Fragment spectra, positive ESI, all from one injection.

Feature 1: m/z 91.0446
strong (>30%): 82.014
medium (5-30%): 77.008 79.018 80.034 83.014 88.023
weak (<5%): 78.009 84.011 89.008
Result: Unassigned. RT 0.3 min.

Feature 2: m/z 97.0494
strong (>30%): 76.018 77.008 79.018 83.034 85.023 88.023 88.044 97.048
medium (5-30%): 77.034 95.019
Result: No confident match or formula. RT 0.3 min.

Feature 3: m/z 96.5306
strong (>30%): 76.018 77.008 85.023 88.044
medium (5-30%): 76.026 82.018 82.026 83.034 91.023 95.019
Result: Not annotated. RT 0.3 min.

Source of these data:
Acquired on: Q Exactive
Method: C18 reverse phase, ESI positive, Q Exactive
Material: tobacco stain extract
Extract: methanol-water (1:1)
Run type: standard
Title: phase2 1000 teeth
Accession: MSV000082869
